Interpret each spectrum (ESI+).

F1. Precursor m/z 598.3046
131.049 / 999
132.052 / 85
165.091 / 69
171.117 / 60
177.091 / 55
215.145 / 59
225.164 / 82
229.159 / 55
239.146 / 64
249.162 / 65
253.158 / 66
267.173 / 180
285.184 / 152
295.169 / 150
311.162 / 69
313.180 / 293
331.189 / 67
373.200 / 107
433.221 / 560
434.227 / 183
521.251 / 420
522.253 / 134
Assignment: Ion C33H44NO9+, likely [M+NH4]+ of C33H40O9; structure open. Estimated probability 0.99. RT = 221 s.
Assigned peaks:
- 521.251 C31H37O7+
- 433.221 C24H33O7+
- 373.200 C22H29O5+
- 331.189 C20H27O4+
- 313.180 C20H25O3+
- 311.162 C20H23O3+
- 285.184 C19H25O2+
- 267.173 C19H23O+
- 253.158 C18H21O+
- 249.162 C19H21+
- 229.159 C16H21O+
- 225.164 C17H21+
- 215.145 C15H19O+
- 177.091 C11H13O2+
- 171.117 C13H15+
- 165.091 C10H13O2+
- 131.049 C9H7O+

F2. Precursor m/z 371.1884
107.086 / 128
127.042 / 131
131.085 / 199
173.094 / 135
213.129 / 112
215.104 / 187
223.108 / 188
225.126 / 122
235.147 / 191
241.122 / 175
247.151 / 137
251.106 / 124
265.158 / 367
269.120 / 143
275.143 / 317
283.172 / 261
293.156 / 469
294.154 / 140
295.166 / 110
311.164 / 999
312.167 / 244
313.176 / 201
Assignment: The ion is C22H27O5+. Estimated probability 0.98. RT = 207 s.
Assigned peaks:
- 313.176 C20H25O3+
- 311.164 C20H23O3+
- 293.156 C20H21O2+
- 283.172 C19H23O2+
- 275.143 C20H19O+
- 269.120 C17H17O3+
- 265.158 C19H21O+
- 251.106 C17H15O2+
- 241.122 C16H17O2+
- 235.147 C18H19+
- 225.126 C16H17O+
- 215.104 C14H15O2+
- 213.129 C15H17O+
- 173.094 C12H13O+
- 131.085 C10H11+
- 107.086 C8H11+

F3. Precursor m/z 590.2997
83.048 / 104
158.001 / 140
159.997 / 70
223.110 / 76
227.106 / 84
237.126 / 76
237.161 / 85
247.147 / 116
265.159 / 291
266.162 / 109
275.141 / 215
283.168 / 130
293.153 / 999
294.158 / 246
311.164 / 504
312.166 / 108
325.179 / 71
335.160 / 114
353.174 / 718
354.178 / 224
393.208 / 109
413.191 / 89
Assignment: Ion C31H44NO10+, likely [M+NH4]+ of C31H40O10; structure open. Class: Prenol lipids. Estimated probability 0.93. RT = 225 s.
Assigned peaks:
- 413.191 C24H29O6+
- 353.174 C22H25O4+
- 335.160 C22H23O3+
- 325.179 C21H25O3+
- 311.164 C20H23O3+
- 293.153 C20H21O2+
- 283.168 C19H23O2+
- 275.141 C20H19O+
- 265.159 C19H21O+
- 247.147 C19H19+
- 237.161 C18H21+
- 237.126 C17H17O+
- 227.106 C15H15O2+
- 223.110 C16H15O+
- 83.048 C5H7O+

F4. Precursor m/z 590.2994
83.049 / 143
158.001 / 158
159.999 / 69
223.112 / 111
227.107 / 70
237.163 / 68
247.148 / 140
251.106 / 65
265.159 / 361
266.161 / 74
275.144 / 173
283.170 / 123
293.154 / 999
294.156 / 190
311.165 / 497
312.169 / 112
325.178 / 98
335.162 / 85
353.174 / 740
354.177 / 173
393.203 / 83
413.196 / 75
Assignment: Ion C31H44NO10+, likely [M+NH4]+ of C31H40O10; structure open. Class: Prenol lipids. Estimated probability 0.92. RT = 226 s.
Assigned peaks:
- 413.196 C24H29O6+
- 393.203 C25H29O4+
- 353.174 C22H25O4+
- 335.162 C22H23O3+
- 325.178 C21H25O3+
- 311.165 C20H23O3+
- 293.154 C20H21O2+
- 283.170 C19H23O2+
- 275.144 C20H19O+
- 265.159 C19H21O+
- 251.106 C17H15O2+
- 247.148 C19H19+
- 237.163 C18H21+
- 227.107 C15H15O2+
- 223.112 C16H15O+
- 83.049 C5H7O+

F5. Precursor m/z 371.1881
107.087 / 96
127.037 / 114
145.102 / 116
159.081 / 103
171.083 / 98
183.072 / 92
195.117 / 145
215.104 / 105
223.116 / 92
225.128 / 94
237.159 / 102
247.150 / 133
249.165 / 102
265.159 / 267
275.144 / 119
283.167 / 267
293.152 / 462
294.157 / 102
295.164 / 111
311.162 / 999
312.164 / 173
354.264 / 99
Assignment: The ion is C22H27O5+. Estimated probability 0.98. RT = 188 s.
Assigned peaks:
- 311.162 C20H23O3+
- 293.152 C20H21O2+
- 283.167 C19H23O2+
- 275.144 C20H19O+
- 265.159 C19H21O+
- 249.165 C19H21+
- 247.150 C19H19+
- 225.128 C16H17O+
- 215.104 C14H15O2+
- 195.117 C15H15+
- 159.081 C11H11O+
- 145.102 C11H13+
- 127.037 C6H7O3+
- 107.087 C8H11+

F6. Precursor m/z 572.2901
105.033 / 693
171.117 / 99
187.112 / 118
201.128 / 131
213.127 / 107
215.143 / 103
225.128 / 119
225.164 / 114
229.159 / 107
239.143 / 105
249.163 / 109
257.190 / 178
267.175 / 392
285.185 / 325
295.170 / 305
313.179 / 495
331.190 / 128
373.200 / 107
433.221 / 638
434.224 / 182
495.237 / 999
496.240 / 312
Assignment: The ion is C29H43NNaO9+. This ion alone may not settle the call. Estimated probability 0.93. RT = 203 s.
Assigned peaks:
- 267.175 C19H23O+
- 257.190 C18H25O+
- 229.159 C16H21O+
- 225.164 C17H21+
- 225.128 C16H17O+
- 215.143 C15H19O+
- 201.128 C14H17O+
- 187.112 C13H15O+
- 171.117 C13H15+
- 105.033 C7H5O+

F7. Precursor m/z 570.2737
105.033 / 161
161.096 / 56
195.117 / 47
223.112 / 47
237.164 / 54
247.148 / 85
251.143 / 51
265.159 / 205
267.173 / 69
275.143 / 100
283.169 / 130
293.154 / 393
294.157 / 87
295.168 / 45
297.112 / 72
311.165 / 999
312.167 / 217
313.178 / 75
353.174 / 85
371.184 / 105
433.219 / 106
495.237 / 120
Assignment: Ion C31H40NO9+, likely [M+NH4]+ of C31H36O9; structure open. Estimated probability 0.95. RT = 187 s.
Assigned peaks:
- 495.237 C29H35O7+
- 433.219 C24H33O7+
- 371.184 C22H27O5+
- 353.174 C22H25O4+
- 313.178 C20H25O3+
- 311.165 C20H23O3+
- 297.112 C18H17O4+
- 293.154 C20H21O2+
- 283.169 C19H23O2+
- 275.143 C20H19O+
- 267.173 C19H23O+
- 265.159 C19H21O+
- 251.143 C18H19O+
- 247.148 C19H19+
- 237.164 C18H21+
- 223.112 C16H15O+
- 195.117 C15H15+
- 161.096 C11H13O+
- 105.033 C7H5O+

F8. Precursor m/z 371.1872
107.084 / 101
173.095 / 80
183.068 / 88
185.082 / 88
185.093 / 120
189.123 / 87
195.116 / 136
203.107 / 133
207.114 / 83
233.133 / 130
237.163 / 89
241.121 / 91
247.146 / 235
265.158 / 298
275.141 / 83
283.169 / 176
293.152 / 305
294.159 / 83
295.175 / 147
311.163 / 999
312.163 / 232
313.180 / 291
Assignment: The ion is C22H27O5+. Estimated probability 0.98. RT = 191 s.
Assigned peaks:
- 313.180 C20H25O3+
- 311.163 C20H23O3+
- 293.152 C20H21O2+
- 283.169 C19H23O2+
- 275.141 C20H19O+
- 265.158 C19H21O+
- 247.146 C19H19+
- 241.121 C16H17O2+
- 237.163 C18H21+
- 233.133 C18H17+
- 207.114 C16H15+
- 203.107 C13H15O2+
- 195.116 C15H15+
- 185.082 C9H13O4+
- 173.095 C12H13O+
- 107.084 C8H11+

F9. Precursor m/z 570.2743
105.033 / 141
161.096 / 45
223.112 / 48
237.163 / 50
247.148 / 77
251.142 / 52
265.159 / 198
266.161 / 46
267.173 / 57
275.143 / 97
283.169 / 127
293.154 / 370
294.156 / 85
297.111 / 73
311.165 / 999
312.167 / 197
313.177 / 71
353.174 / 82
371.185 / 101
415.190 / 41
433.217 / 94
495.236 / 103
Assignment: Ion C31H40NO9+, likely [M+NH4]+ of C31H36O9; structure open. Estimated probability 0.95. RT = 189 s.
Assigned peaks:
- 495.236 C29H35O7+
- 433.217 C24H33O7+
- 371.185 C22H27O5+
- 353.174 C22H25O4+
- 313.177 C20H25O3+
- 311.165 C20H23O3+
- 297.111 C18H17O4+
- 293.154 C20H21O2+
- 283.169 C19H23O2+
- 275.143 C20H19O+
- 267.173 C19H23O+
- 265.159 C19H21O+
- 251.142 C18H19O+
- 247.148 C19H19+
- 237.163 C18H21+
- 223.112 C16H15O+
- 161.096 C11H13O+
- 105.033 C7H5O+

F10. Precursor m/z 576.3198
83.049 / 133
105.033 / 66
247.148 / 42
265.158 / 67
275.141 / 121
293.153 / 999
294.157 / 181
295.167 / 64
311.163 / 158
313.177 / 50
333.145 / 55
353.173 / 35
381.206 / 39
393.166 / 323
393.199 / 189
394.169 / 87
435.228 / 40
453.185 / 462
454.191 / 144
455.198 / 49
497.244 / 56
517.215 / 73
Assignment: Ion C31H46NO9+, likely [M+NH4]+ of C31H42O9; structure open. Class: Prenol lipids. Estimated probability 0.91. RT = 188 s.
Chance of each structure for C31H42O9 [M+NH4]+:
- CC=C(C)C(=O)OCC1(C)C2C3C=C(COC(C)=O)CC4(O)C(=O)C(C)=CC4C3(O)C(C)CC21OC(=O)C(C)C 0.17
- CC=C(C)C(=O)OC12CC(C)C3(O)C(C=C(COC(C)=O)CC4(O)C(=O)C(C)=CC43)C1C2(C)COC(=O)C(C)C 0.11
- other 0.72
Assigned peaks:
- 313.177 C20H25O3+
- 311.163 C20H23O3+
- 293.153 C20H21O2+
- 275.141 C20H19O+
- 265.158 C19H21O+
- 247.148 C19H19+
- 105.033 C7H5O+
- 83.049 C5H7O+

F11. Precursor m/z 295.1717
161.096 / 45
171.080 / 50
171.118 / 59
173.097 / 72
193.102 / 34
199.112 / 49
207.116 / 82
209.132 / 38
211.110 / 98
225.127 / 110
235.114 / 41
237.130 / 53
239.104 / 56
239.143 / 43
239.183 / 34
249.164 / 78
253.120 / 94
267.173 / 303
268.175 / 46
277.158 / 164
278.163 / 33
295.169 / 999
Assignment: The ion is C20H23O2+. Estimated probability 0.99. RT = 228 s.
Assigned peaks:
- 277.158 C20H21O+
- 267.173 C19H23O+
- 253.120 C17H17O2+
- 249.164 C19H21+
- 239.143 C17H19O+
- 239.104 C16H15O2+
- 237.130 C17H17O+
- 225.127 C16H17O+
- 211.110 C15H15O+
- 209.132 C16H17+
- 207.116 C16H15+
- 199.112 C14H15O+
- 193.102 C15H13+
- 173.097 C12H13O+
- 171.118 C13H15+
- 171.080 C12H11O+
- 161.096 C11H13O+

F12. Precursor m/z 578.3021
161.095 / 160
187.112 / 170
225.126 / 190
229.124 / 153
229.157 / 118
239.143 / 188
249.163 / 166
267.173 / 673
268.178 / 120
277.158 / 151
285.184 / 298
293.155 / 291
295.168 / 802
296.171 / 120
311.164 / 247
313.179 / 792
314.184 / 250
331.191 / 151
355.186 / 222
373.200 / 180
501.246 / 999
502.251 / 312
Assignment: Ion C30H44NO10+, likely [M+NH4]+ of C30H40O10; structure open. Class: Prenol lipids. Estimated probability 0.95. RT = 215 s.
Assigned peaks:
- 501.246 C28H37O8+
- 373.200 C22H29O5+
- 355.186 C22H27O4+
- 331.191 C20H27O4+
- 313.179 C20H25O3+
- 311.164 C20H23O3+
- 293.155 C20H21O2+
- 285.184 C19H25O2+
- 277.158 C20H21O+
- 267.173 C19H23O+
- 249.163 C19H21+
- 239.143 C17H19O+
- 229.157 C16H21O+
- 229.124 C15H17O2+
- 225.126 C16H17O+
- 187.112 C13H15O+
- 161.095 C11H13O+

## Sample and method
Organism: Euphorbia abdelkuri
Acquired on: Maxis II q-TOF
Preparation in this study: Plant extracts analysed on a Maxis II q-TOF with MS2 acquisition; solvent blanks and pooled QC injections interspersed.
Study: Various plant parts
